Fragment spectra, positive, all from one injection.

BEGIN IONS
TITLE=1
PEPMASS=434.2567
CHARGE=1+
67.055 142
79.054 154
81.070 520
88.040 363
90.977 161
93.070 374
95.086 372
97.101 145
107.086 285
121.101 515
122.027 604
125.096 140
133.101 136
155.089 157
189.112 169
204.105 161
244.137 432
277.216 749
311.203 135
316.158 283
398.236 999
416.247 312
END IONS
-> C21H40NO6S+; most likely C21H39NO6S as [M+H]+. No structure assigned. Estimated probability 0.91. Elutes at 239 s.

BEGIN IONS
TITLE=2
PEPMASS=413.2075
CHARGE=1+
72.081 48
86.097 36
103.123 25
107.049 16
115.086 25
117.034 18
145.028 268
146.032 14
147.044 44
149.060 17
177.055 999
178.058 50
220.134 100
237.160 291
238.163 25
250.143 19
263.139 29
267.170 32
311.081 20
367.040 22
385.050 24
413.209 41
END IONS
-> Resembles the [M+H]+ spectrum of Diferuloyl putrescine (COc1cc(C=CC(=O)NCCCCNC(=O)C=Cc2ccc(O)c(OC)c2)ccc1O, m/z 441.2020); the precursor differs by -CO. That gives C23H28N2O5 ([M+H]+). The link is tentative. Elutes at 215 s.

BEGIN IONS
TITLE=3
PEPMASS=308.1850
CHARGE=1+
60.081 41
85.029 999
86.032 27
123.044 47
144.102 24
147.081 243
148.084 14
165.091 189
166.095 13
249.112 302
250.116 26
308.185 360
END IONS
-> The ion is C17H26NO4+. Estimated probability 1.00. Elutes at 219 s.

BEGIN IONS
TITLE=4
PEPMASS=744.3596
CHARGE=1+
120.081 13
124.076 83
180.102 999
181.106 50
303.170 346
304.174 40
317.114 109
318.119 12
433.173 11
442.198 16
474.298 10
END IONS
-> Unknown. Elutes at 227 s.

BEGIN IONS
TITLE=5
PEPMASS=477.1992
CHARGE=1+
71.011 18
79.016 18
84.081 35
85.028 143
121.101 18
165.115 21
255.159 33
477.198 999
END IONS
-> C25H30N2NaO6+; most likely C25H30N2O6 as [M+Na]+. No structure assigned. Class: Cinnamic acids and derivatives. Another ion of the same compound would help confirm this. Estimated probability 0.93. Elutes at 241 s.

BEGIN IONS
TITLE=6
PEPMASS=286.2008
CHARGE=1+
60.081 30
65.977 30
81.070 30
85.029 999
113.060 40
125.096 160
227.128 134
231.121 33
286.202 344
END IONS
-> Main product ions: 227.128 C12H19O4+, 125.096 C8H13O+, 85.029 C4H5O2+. acylcarnitine; CAR 8:1; C15H27NO4; [M+H]+. Elutes at 220 s.

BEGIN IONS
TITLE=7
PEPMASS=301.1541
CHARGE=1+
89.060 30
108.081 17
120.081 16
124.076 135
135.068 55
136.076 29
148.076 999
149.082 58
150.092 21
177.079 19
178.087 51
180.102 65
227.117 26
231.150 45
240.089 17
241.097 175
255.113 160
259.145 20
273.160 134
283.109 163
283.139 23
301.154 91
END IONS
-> The ion is C17H21N2O3+. Estimated probability 1.00. Elutes at 217 s.

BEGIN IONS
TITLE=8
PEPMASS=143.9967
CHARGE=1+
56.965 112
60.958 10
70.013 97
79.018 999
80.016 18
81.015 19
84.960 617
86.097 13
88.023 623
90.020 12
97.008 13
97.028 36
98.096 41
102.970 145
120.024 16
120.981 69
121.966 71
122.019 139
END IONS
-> Unassigned. Elutes at 235 s.

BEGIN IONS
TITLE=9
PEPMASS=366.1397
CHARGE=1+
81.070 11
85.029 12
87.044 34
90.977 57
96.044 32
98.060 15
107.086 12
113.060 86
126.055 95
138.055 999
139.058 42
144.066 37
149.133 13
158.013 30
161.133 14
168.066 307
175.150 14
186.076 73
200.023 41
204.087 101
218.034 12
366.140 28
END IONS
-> Gal.beta.1-4GlcNAc, C14H25NO11, [M+H-H2O]+, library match (level 2). SMILES CC(=O)NC1C(O)OC(CO)C(OC2OC(CO)C(O)C(O)C2O)C1O The isomer Glycan Lacto-N-biose (CC(=O)NC1C(O)OC(CO)C(O)C1OC1OC(CO)C(O)C(O)C1O) fits about as well. (Organooxygen compounds). Elutes at 238 s.

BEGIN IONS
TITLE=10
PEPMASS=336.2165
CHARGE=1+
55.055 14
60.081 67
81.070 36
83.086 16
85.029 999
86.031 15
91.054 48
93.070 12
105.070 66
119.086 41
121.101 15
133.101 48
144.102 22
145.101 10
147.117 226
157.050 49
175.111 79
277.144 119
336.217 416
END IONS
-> Peaks explained: 277.144 C16H21O4+, 175.111 C12H15O+, 147.117 C11H15+, 85.029 C4H5O2+. The ion is C19H30NO4+. Class: Fatty Acyls. Estimated probability 1.00. Elutes at 239 s.

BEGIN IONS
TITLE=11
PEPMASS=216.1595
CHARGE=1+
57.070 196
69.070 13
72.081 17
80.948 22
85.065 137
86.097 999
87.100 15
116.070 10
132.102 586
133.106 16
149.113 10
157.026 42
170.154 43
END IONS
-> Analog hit: Leu-C7:0 | CCCCCCC(=O)NC(CC(C)C)C(=O)O | [M+H]+ | delta -28.0313 | -C2H4. Ion C11H22NO3+, neutral C11H21NO3. Elutes at 223 s.

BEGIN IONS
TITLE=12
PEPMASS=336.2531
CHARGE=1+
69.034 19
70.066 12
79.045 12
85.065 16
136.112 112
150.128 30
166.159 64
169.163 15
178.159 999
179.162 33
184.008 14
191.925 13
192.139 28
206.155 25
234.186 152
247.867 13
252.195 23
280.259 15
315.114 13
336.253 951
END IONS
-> The ion is C20H34NO3+. Estimated probability 0.99. Elutes at 226 s.

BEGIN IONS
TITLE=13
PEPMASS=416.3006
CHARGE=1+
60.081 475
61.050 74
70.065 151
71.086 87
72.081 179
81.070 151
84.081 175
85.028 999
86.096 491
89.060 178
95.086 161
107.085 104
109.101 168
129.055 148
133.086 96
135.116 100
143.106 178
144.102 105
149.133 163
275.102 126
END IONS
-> Assigned ions: 143.106 C8H15O2+, 86.096 C5H12N+, 85.028 C4H5O2+, 84.081 C5H10N+, 72.081 C4H10N+, 60.081 C3H10N+. Lipid: CAR 15:1;O2 (C22H41NO6, [M+H]+). Elutes at 214 s.

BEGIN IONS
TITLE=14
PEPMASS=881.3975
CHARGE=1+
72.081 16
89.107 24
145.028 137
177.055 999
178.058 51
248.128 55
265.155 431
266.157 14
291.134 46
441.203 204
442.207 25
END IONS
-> The ion is C48H57N4O12+. Class: Cinnamic acids and derivatives. Estimated probability 0.97. Elutes at 231 s.
Candidates for C24H28N2O6 [2M+H]+, with the chance of each: Diferuloyl putrescine, COc1cc(C=CC(=O)NCCCCNC(=O)C=Cc2ccc(O)c(OC)c2)ccc1O (30%); none of these (70%)

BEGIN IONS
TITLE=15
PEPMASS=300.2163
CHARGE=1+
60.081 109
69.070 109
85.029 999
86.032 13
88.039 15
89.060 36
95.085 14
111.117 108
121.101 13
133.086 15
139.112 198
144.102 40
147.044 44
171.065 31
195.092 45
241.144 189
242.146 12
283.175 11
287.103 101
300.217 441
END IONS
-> Fragments: 241.144 C13H21O4+, 139.112 C9H15O+, 111.117 C8H15+, 85.029 C4H5O2+, 69.070 C5H9+, 60.081 C3H10N+. [M+H]+ of CAR 9:1, C16H29NO4 (rule-based lipid annotation). Elutes at 222 s.

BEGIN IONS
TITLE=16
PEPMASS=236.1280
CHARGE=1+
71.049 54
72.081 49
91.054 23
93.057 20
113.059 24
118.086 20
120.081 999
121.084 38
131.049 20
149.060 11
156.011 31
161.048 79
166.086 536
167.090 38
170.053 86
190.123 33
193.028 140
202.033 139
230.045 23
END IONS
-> [M+H]+ of Phe-C4:0 (C13H17NO3); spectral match. C(Cc1ccccc1)(NC(=O)CCC)C(=O)O. Elutes at 214 s.

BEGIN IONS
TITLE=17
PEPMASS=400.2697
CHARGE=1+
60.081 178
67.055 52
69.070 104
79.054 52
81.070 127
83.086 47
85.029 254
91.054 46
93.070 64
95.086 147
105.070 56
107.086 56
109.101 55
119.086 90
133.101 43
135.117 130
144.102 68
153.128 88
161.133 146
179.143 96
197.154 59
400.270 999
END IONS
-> Lipid: CAR 14:2;O2 (C21H37NO6, [M+H]+). Elutes at 240 s.

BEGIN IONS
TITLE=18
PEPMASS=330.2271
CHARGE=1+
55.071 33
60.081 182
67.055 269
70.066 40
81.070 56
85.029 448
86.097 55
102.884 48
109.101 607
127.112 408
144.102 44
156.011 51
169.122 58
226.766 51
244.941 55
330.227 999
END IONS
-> Level 3: CAR 10:1;O | C17H31NO5 | [M+H]+. The places of the oxygens and of any double bond are not determined. Elutes at 213 s.

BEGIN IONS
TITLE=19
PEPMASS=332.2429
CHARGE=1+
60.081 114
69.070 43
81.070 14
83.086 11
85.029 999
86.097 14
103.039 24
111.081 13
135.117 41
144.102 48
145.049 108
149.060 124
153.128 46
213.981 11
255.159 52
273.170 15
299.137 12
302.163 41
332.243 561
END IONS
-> Fragment formulas: 149.060 C9H9O2+, 145.049 C6H9O4+, 85.029 C4H5O2+, 60.081 C3H10N+. acylcarnitine; CAR 10:0;O; C17H33NO5; [M+H]+. Elutes at 233 s.

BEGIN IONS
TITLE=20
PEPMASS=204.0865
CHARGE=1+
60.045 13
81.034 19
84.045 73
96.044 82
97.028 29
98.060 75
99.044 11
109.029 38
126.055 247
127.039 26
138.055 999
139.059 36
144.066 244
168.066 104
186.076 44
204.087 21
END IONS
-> Fragments: 168.066 C8H10NO3+, 144.066 C6H10NO3+, 138.055 C7H8NO2+, 126.055 C6H8NO2+. The ion is C8H14NO5+. Class: Organooxygen compounds. Estimated probability 1.00. Elutes at 240 s.

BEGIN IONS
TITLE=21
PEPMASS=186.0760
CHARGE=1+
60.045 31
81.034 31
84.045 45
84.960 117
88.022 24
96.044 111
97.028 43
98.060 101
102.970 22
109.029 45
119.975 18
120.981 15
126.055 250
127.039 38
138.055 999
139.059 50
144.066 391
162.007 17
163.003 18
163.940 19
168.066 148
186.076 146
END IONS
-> Assigned ions: 168.066 C8H10NO3+, 144.066 C6H10NO3+, 138.055 C7H8NO2+, 126.055 C6H8NO2+, 98.060 C5H8NO+, 96.044 C5H6NO+. The ion is C8H12NO4+. Class: Organooxygen compounds. Estimated probability 1.00. Elutes at 242 s.

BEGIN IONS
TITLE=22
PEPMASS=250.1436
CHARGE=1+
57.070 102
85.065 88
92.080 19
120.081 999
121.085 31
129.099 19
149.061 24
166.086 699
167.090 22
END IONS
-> Main product ions: 166.086 C9H12NO2+, 120.081 C8H10N+. The ion is C14H20NO3+. Class: Carboxylic acids and derivatives. Estimated probability 1.00. Elutes at 239 s.

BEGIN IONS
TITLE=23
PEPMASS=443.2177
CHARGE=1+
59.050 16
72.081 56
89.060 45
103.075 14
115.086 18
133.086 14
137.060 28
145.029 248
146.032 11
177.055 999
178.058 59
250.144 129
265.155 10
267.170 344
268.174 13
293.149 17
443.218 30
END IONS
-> Fragments: 267.170 C14H23N2O3+, 177.055 C10H9O3+, 145.029 C9H5O2+. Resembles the [M+H]+ spectrum of Diferuloyl putrescine (COc1cc(C=CC(=O)NCCCCNC(=O)C=Cc2ccc(O)c(OC)c2)ccc1O, m/z 441.2020); the precursor differs by +H2. That gives C24H30N2O6 ([M+H]+). Most simply two more hydrogens (a reduced form), position undetermined. Treat the relationship as a lead only. Elutes at 219 s.

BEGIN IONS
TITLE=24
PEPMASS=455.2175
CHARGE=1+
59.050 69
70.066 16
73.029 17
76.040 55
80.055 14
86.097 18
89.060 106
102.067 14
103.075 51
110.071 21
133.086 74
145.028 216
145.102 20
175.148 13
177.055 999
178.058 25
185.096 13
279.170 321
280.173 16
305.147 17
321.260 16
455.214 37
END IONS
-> Assigned ions: 279.170 C15H23N2O3+, 177.055 C10H9O3+, 145.028 C9H5O2+. C25H31N2O6+; most likely C25H30N2O6 as [M+H]+. No structure assigned. Class: Cinnamic acids and derivatives. Estimated probability 0.97. Elutes at 241 s.
Candidates for C25H30N2O6 [M+H]+, with the chance of each: COc1cc(C=CC(=O)NCCCCCNC(=O)C=Cc2ccc(O)c(OC)c2)ccc1O (in silico) (21%); none of these (79%)

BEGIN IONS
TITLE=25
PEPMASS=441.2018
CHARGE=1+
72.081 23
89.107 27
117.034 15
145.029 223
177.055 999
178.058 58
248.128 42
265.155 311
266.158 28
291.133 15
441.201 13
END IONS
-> Diferuloyl putrescine, C24H28N2O6, [M+H]+, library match (level 2). SMILES COc1cc(C=CC(=O)NCCCCNC(=O)C=Cc2ccc(O)c(OC)c2)ccc1O. Compound class: Benzenoids / Phenols. Elutes at 222 s.

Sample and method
Organism or sample type: Homo sapiens
MS platform: Q Exactive
Preparation in this study: Stool (about 30 mg) extracted; C18 reversed-phase LC-MS/MS, positive mode, Q Exactive; 5 µL injection.
Method: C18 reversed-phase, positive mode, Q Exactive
Material: feces
Clinical group: inflammatory bowel disease
Data set: SEED - Hyperbaric
